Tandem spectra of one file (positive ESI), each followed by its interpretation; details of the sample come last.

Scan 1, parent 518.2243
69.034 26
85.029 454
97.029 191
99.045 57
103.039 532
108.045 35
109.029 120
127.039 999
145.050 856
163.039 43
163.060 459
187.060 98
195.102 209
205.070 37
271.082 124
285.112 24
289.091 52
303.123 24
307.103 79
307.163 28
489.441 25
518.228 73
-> Level 3: related to the [M+NH4]+ ion of 2-(hydroxymethyl)-6-[[3,4,5-trihydroxy-6-(4-prop-2-enylphenoxy)oxan-2-yl]methoxy]oxane-3,4,5-triol, C=CCc1ccc(OC2OC(COC3OC(CO)C(O)C(O)C3O)C(O)C(O)C2O)cc1, with +C2H2O (+42.0106 Da). Ion C23H36NO12+, neutral C23H32O12. The scaffold is a hypothesis. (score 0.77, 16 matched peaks). Retention 5.3 min.
Peaks:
  518.228: C23H36NO12+ (precursor)
  271.082: C12H15O7+
  205.070: C8H13O6+
  187.060: C8H11O5+
  163.060: C6H11O5+
  145.050: C6H9O4+
  109.029: C6H5O2+
  103.039: C4H7O3+
  99.045: C5H7O2+
  97.029: C5H5O2+
  85.029: C4H5O2+
  69.034: C4H5O+

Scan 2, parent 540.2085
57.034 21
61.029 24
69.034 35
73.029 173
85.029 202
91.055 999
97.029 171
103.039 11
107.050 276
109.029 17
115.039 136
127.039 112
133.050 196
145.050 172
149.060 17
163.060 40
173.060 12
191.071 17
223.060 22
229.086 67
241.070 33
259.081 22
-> Likely formula C25H30O12 ([M+NH4]+, ion C25H34NO12+). Retention 5.3 min.
Peaks:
  229.086: C14H13O3+
  145.050: C6H9O4+
  133.050: C5H9O4+
  115.039: C5H7O3+
  107.050: C7H7O+
  97.029: C5H5O2+
  91.055: C7H7+
  85.029: C4H5O2+
  73.029: C3H5O2+

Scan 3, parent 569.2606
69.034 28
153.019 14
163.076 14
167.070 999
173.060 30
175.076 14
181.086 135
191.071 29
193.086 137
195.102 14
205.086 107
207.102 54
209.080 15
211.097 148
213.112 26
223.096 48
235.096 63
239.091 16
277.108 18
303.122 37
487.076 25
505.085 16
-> Composition C28H41O12+; not identified further. Retention 5.4 min.
Peaks:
  235.096: C13H15O4+
  223.096: C12H15O4+
  211.097: C11H15O4+
  207.102: C12H15O3+
  205.086: C12H13O3+
  193.086: C11H13O3+
  181.086: C10H13O3+
  167.070: C9H11O3+

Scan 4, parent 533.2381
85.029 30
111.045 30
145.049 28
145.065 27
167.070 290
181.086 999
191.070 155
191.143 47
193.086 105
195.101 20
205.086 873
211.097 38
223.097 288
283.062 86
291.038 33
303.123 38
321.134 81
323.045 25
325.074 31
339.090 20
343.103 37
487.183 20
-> Composition C28H37O10+; not identified further. Retention 5.4 min.
Peaks:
  321.134: C17H21O6+
  223.097: C12H15O4+
  205.086: C12H13O3+
  193.086: C11H13O3+
  191.143: C13H19O+
  191.070: C11H11O3+
  181.086: C10H13O3+
  167.070: C9H11O3+

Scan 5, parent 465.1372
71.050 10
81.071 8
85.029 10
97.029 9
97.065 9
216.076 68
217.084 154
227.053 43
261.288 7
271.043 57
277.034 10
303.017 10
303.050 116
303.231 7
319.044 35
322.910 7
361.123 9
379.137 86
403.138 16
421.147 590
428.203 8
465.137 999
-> Likely formula C20H26O11 ([M+Na]+, ion C20H26NaO11+). Retention 5.4 min.
Chance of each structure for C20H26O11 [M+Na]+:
  CC=Cc1cc(OC)c(OC2OC(COC(=O)CC(=O)O)C(O)C(O)C2O)c(OC)c1 (in silico) (0.18)
  none of these (0.82)
Peaks:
  465.137: C20H26NaO11+ (precursor)
  421.147: C19H26NaO9+ loss of CO2
  379.137: C17H24NaO8+ loss of C3H2O3
  271.043: C9H12NaO8+ loss of C11H14O3
  227.053: C8H12NaO6+
  217.084: C11H14NaO3+
  216.076: C11H13NaO3+•

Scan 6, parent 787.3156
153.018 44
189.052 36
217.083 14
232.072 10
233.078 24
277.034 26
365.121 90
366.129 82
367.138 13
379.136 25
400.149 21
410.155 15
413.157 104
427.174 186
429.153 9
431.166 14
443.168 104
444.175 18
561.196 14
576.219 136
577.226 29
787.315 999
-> Likely formula C38H52O16 ([M+Na]+, ion C38H52NaO16+). Retention 5.7 min.
Peaks:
  787.315: C38H52NaO16+ (precursor)
  413.157: C21H26NaO7+
  400.149: C20H25NaO7+•
  379.136: C17H24NaO8+
  366.129: C16H23NaO8+•
  365.121: C16H22NaO8+
  277.034: C13H9O7+
  233.078: C11H14NaO4+
  217.083: C11H14NaO3+
  189.052: C9H10NaO3+
  153.018: C7H5O4+

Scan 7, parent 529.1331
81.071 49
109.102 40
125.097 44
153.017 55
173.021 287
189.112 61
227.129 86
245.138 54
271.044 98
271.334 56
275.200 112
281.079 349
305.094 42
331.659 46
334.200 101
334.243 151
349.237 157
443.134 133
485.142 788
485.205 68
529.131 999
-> Likely formula C24H26O12 ([M+Na]+, ion C24H26NaO12+). Retention 5.9 min.
Peaks:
  529.131: C24H26NaO12+ (precursor)
  485.142: C23H26NaO10+ loss of CO2
  443.134: C23H23O9+ loss of CH3NaO3
  281.079: C15H14NaO4+
  245.138: C12H21O5+
  227.129: C12H19O4+
  189.112: C9H17O4+
  173.021: C8H6NaO3+
  125.097: C8H13O+
  109.102: C8H13+
  81.071: C6H9+

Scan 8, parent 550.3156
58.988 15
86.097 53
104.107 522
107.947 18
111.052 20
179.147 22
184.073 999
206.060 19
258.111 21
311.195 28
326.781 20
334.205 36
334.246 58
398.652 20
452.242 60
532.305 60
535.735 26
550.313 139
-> Composition C26H49NO9P+; not identified further. Retention 6.0 min.
Peaks:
  550.313: C26H49NO9P+ (precursor)
  532.305: C26H47NO8P+ loss of H2O
  452.242: C20H39NO8P+ loss of C6H10O
  184.073: C5H15NO4P+
  104.107: C5H14NO+
  86.097: C5H12N+

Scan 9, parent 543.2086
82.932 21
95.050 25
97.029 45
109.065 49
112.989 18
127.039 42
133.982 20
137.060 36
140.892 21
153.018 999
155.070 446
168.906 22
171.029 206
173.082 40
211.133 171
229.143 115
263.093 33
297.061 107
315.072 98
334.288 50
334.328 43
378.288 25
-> Composition C25H35O13+; not identified further. Retention 6.3 min.
Peaks:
  315.072: C13H15O9+
  297.061: C13H13O8+
  229.143: C12H21O4+
  211.133: C12H19O3+
  171.029: C7H7O5+
  155.070: C8H11O3+
  153.018: C7H5O4+
  109.065: C7H9O+
  97.029: C5H5O2+

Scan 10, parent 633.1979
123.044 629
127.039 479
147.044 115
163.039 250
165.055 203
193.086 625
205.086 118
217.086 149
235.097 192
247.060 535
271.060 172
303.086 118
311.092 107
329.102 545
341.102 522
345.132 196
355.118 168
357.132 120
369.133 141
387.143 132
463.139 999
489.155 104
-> Likely formula C34H32O12 ([M+H]+, ion C34H33O12+). Class: Flavonoids. Retention 7.0 min.
Peaks:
  489.155: C28H25O8+ loss of C6H8O4
  463.139: C26H23O8+ loss of C8H10O4
  387.143: C21H23O7+
  369.133: C21H21O6+
  357.132: C20H21O6+
  355.118: C20H19O6+
  345.132: C19H21O6+
  341.102: C19H17O6+
  329.102: C18H17O6+
  311.092: C18H15O5+
  303.086: C16H15O6+
  271.060: C15H11O5+
  247.060: C13H11O5+
  235.097: C13H15O4+
  217.086: C13H13O3+
  205.086: C12H13O3+
  193.086: C11H13O3+
  165.055: C9H9O3+
  163.039: C9H7O3+
  147.044: C9H7O2+
  123.044: C7H7O2+

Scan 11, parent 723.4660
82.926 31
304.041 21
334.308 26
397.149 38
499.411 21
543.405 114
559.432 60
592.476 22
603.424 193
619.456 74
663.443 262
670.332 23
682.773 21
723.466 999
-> Likely formula C38H68O11 ([M+Na]+, ion C38H68NaO11+). Retention 7.5 min.
Peaks:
  723.466: C38H68NaO11+ (precursor)
  663.443: C36H64NaO9+ loss of C2H4O2
  559.432: C33H60NaO5+ loss of C5H8O6
  543.405: C32H56NaO5+ loss of C6H12O6
  499.411: C31H56NaO3+
  397.149: C19H25O9+

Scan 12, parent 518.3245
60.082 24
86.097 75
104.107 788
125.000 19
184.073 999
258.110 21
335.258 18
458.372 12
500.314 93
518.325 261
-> Fragments are those of a lysophosphatidylcholine. Mass fits LPC 18:3, C26H48NO7P, as [M+H]+. Retention 7.6 min.
Peaks:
  518.325: C26H49NO7P+ (precursor)
  500.314: C26H47NO6P+ loss of H2O
  184.073: C5H15NO4P+
  104.107: C5H14NO+
  86.097: C5H12N+

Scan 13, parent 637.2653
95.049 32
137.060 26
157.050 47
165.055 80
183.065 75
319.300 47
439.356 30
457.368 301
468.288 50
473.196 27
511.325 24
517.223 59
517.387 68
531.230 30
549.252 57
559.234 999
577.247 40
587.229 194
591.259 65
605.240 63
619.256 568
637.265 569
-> Likely formula C36H36N4O7 ([M+H]+, ion C36H37N4O7+). Retention 7.6 min.
Peaks:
  637.265: C36H37N4O7+ (precursor)
  619.256: C36H35N4O6+ loss of H2O
  605.240: C35H33N4O6+ loss of CH4O
  591.259: C35H35N4O5+ loss of CH2O2
  587.229: C35H31N4O5+ loss of CH6O2
  577.247: C34H33N4O5+ loss of C2H4O2
  559.234: C34H31N4O4+ loss of C2H6O3
  549.252: C33H33N4O4+ loss of C3H4O3
  183.065: C9H11O4+
  165.055: C9H9O3+
  157.050: C7H9O4+

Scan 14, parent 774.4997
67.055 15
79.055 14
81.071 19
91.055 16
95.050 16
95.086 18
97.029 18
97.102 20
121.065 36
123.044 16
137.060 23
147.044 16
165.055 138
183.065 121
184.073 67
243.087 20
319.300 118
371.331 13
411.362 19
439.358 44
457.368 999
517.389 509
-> Likely formula C40H68O13 ([M+NH4]+, ion C40H72NO13+). Retention 7.7 min.
Peaks:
  517.389: C32H53O5+
  457.368: C30H49O3+
  319.300: C22H39O+
  183.065: C9H11O4+
  165.055: C9H9O3+

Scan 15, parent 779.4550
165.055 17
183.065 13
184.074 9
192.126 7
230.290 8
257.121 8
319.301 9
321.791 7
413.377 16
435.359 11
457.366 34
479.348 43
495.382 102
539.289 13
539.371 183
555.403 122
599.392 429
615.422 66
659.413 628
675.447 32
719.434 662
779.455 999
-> Likely formula C40H68O13 ([M+Na]+, ion C40H68NaO13+). Retention 7.7 min.
Peaks:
  779.455: C40H68NaO13+ (precursor)
  719.434: C38H64NaO11+ loss of C2H4O2
  615.422: C35H60NaO7+ loss of C5H8O6
  599.392: C34H56NaO7+ loss of C6H12O6
  539.371: C32H52NaO5+
  479.348: C30H48NaO3+

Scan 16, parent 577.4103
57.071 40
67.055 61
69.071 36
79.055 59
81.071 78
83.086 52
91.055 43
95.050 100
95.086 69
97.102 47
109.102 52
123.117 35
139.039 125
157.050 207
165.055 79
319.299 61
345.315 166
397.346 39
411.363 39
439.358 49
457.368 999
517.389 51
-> Composition C34H57O7+; not identified further. Retention 7.8 min.
Peaks:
  517.389: C32H53O5+ loss of C2H4O2
  457.368: C30H49O3+ loss of C4H8O4
  439.358: C30H47O2+ loss of C4H10O5
  345.315: C24H41O+
  319.299: C22H39O+
  165.055: C9H9O3+
  157.050: C7H9O4+
  139.039: C7H7O3+
  109.102: C8H13+
  97.102: C7H13+
  95.086: C7H11+
  95.050: C6H7O+
  91.055: C7H7+
  83.086: C6H11+
  81.071: C6H9+
  79.055: C6H7+
  67.055: C5H7+
  57.071: C4H9+

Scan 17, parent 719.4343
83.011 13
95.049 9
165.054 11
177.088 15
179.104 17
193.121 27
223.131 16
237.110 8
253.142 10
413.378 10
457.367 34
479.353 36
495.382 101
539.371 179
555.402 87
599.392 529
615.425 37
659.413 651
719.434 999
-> Likely formula C38H64O11 ([M+Na]+, ion C38H64NaO11+). Retention 7.9 min.
Peaks:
  719.434: C38H64NaO11+ (precursor)
  659.413: C36H60NaO9+ loss of C2H4O2
  555.402: C33H56NaO5+ loss of C5H8O6
  539.371: C32H52NaO5+ loss of C6H12O6
  193.121: C10H18NaO2+

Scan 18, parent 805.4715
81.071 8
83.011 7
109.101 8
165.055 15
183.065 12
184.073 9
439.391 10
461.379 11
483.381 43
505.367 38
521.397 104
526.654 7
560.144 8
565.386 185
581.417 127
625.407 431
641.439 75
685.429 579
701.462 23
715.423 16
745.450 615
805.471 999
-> Likely formula C42H70O13 ([M+Na]+, ion C42H70NaO13+). Retention 7.9 min.
Chance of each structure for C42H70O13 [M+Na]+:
  CCCC(CC(C)=CC(O)CC1CC(O)CCCC=C(C)CCC(OC(C)=O)CC(OC(C)=O)CC(OC(C)=O)CCC(C)C(O)C(C)C(=O)O1)OC(C)=O (0.16)
  CCCC(CC(C)=CC(O)CC1CC(O)CCCC=C(C)CCC(O)CC(OC(C)=O)CC(OC(C)=O)CCC(C)C(OC(C)=O)C(C)C(=O)O1)OC(C)=O (in silico) (0.03)
  none of these (0.81)
Peaks:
  805.471: C42H70NaO13+ (precursor)
  745.450: C40H66NaO11+ loss of C2H4O2
  625.407: C36H58NaO7+ loss of C6H12O6
  581.417: C35H58NaO5+
  565.386: C34H54NaO5+
  505.367: C32H50NaO3+

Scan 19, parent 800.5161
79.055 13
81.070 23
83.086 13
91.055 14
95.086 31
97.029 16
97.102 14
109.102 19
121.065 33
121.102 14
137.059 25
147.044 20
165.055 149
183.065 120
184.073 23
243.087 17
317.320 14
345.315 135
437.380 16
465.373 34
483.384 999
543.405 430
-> Likely formula C42H70O13 ([M+NH4]+, ion C42H74NO13+). Retention 8.0 min.
Peaks:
  543.405: C34H55O5+
  483.384: C32H51O3+
  345.315: C24H41O+
  183.065: C9H11O4+
  165.055: C9H9O3+

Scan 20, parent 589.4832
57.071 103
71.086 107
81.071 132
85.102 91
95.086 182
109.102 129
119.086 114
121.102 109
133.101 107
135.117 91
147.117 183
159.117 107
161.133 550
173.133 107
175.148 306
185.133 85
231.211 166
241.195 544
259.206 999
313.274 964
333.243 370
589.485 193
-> Likely formula C37H64O5 ([M+H]+, ion C37H65O5+). Retention 8.0 min.
Peaks:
  589.485: C37H65O5+ (precursor)
  333.243: C21H33O3+
  313.274: C19H37O3+
  259.206: C18H27O+
  241.195: C18H25+
  231.211: C17H27+
  185.133: C14H17+
  175.148: C13H19+
  173.133: C13H17+
  161.133: C12H17+
  159.117: C12H15+
  147.117: C11H15+
  135.117: C10H15+
  133.101: C10H13+
  121.102: C9H13+
  119.086: C9H11+
  109.102: C8H13+
  95.086: C7H11+
  85.102: C6H13+
  81.071: C6H9+
  71.086: C5H11+
  57.071: C4H9+

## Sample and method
Source: Carpinus betulus
MS platform: Orbitrap Fusion
Material: leaf
Setting: botanical garden, adult live plants
Title: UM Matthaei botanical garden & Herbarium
Tags: Plant peptides
MassIVE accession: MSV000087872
